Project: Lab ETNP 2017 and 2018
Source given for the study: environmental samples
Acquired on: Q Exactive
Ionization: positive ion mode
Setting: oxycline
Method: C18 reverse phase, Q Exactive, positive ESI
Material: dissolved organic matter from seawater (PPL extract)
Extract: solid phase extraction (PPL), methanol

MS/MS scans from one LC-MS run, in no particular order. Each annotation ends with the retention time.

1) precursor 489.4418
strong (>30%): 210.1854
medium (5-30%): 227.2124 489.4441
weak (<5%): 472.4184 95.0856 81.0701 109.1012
C31H57N2O2+; most likely C31H56N2O2 as [M+H]+. No structure assigned. Retention 11.7 min.
Peaks:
489.4441 C31H57N2O2+ precursor
227.2124 C13H27N2O+
210.1854 C13H24NO+

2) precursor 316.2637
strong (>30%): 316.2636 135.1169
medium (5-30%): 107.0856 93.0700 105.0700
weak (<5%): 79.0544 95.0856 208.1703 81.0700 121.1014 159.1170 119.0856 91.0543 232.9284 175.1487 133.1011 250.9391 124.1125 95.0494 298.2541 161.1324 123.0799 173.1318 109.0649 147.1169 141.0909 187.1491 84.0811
The ion is C21H34NO+. Retention 7.0 min.
Peaks:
316.2636 C21H34NO+ precursor
208.1703 C13H22NO+
159.1170 C12H15+
135.1169 C10H15+
121.1014 C9H13+
119.0856 C9H11+
107.0856 C8H11+
105.0700 C8H9+
95.0856 C7H11+
93.0700 C7H9+
91.0543 C7H7+
81.0700 C6H9+
79.0544 C6H7+

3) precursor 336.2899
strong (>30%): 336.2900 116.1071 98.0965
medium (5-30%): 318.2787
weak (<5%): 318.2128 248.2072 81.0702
C21H38NO2+; most likely C21H37NO2 as [M+H]+. No structure assigned. Retention 9.7 min.
Peaks:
336.2900 C21H38NO2+ precursor
318.2787 C21H36NO+
116.1071 C6H14NO+
98.0965 C6H12N+

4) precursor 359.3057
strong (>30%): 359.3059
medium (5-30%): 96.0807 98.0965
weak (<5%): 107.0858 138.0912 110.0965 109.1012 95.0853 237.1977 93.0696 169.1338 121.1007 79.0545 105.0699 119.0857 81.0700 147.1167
Formula only (level 4): C23H38N2O, [M+H]+. Retention 7.4 min.
Peaks:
359.3059 C23H39N2O+ precursor
169.1338 C9H17N2O+
147.1167 C11H15+
138.0912 C8H12NO+
121.1007 C9H13+
119.0857 C9H11+
110.0965 C7H12N+
109.1012 C8H13+
107.0858 C8H11+
105.0699 C8H9+
98.0965 C6H12N+
96.0807 C6H10N+
95.0853 C7H11+
93.0696 C7H9+
81.0700 C6H9+
79.0545 C6H7+

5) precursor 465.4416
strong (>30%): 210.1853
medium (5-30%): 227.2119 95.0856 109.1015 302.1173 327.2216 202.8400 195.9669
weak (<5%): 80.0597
The ion is C29H57N2O2+. Retention 12.0 min.
Peaks:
227.2119 C13H27N2O+
210.1853 C13H24NO+
109.1015 C8H13+
95.0856 C7H11+

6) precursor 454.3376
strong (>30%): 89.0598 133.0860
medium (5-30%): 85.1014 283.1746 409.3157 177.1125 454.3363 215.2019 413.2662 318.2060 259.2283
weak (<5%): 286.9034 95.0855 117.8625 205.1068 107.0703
C22H48NO8+; most likely C22H44O8 as [M+NH4]+. No structure assigned. Class: Carboxylic acids and derivatives. Retention 10.5 min.
Candidates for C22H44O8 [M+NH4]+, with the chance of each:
CCCCCCCCCOCCOCCOCCOCCOCCOCCOC=O (in silico): 14%
not listed: 86%
Peaks:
454.3363 C22H48NO8+ precursor
409.3157 C21H45O7+
283.1746 C12H27O7+
177.1125 C8H17O4+
133.0860 C6H13O3+
95.0855 C7H11+
89.0598 C4H9O2+
85.1014 C6H13+

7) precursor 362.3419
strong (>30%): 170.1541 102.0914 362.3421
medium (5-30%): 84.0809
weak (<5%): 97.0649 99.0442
Best ion formula, uncertain: C24H44NO+. Retention 9.5 min.
Peaks:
362.3421 C24H44NO+ precursor
170.1541 C10H20NO+

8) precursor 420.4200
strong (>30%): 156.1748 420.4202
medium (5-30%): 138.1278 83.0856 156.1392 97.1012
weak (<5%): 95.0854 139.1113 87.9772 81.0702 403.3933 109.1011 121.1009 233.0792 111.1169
The ion is C28H54NO+. Retention 12.1 min.
Peaks:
420.4202 C28H54NO+ precursor
156.1748 C10H22N+
156.1392 C9H18NO+
138.1278 C9H16N+
97.1012 C7H13+
95.0854 C7H11+
83.0856 C6H11+

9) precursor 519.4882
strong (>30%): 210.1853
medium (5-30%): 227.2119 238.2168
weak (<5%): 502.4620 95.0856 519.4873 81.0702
The ion is C33H63N2O2+. Retention 12.9 min.
Peaks:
519.4873 C33H63N2O2+ precursor
238.2168 C15H28NO+
227.2119 C13H27N2O+
210.1853 C13H24NO+

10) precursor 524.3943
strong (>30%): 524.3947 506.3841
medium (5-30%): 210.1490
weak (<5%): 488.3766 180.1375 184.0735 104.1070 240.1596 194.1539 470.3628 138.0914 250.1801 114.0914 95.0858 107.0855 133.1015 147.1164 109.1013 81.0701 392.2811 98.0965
The ion is C30H54NO6+. Retention 9.9 min.
Peaks:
524.3947 C30H54NO6+ precursor
506.3841 C30H52NO5+
470.3628 C30H48NO3+
240.1596 C13H22NO3+
210.1490 C12H20NO2+
194.1539 C12H20NO+
180.1375 C11H18NO+
138.0914 C8H12NO+
104.1070 C5H14NO+

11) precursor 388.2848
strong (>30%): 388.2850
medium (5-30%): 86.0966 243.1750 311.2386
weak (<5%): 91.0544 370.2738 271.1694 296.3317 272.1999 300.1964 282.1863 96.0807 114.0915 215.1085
The ion is C24H38NO3+. Retention 10.8 min.
Candidates, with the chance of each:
C#CC1(C)CCC=CC1C=C(C)C=CC(C)C(O)C(C)C(O)C(C)NC(C)=O as [M+H]+: 5%
CCCCC(O)C12CC(=O)CC(Cc3ccccc3)(CN(CC(C)C)C1)C2O as [M+H]+: 5%
COC1CC(=O)C23C(=O)NC(CC(C)C)C2C(C)C(C)=CC3CC(C)CCC1O as [M+H-H2O]+ (in silico): 4%
not listed: 86%
Peaks:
388.2850 C24H38NO3+ precursor
370.2738 C24H36NO2+
300.1964 C19H26NO2+
271.1694 C18H23O2+
243.1750 C17H23O+
114.0915 C6H12NO+
96.0807 C6H10N+
91.0544 C7H7+
86.0966 C5H12N+

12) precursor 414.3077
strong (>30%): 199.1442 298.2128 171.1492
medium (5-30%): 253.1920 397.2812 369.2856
The ion is C20H40N5O4+. Class: Polypeptides. Retention 6.9 min.
Peaks:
397.2812 C20H37N4O4+
369.2856 C19H37N4O3+
298.2128 C15H28N3O3+
253.1920 C14H25N2O2+
199.1442 C10H19N2O2+
171.1492 C9H19N2O+
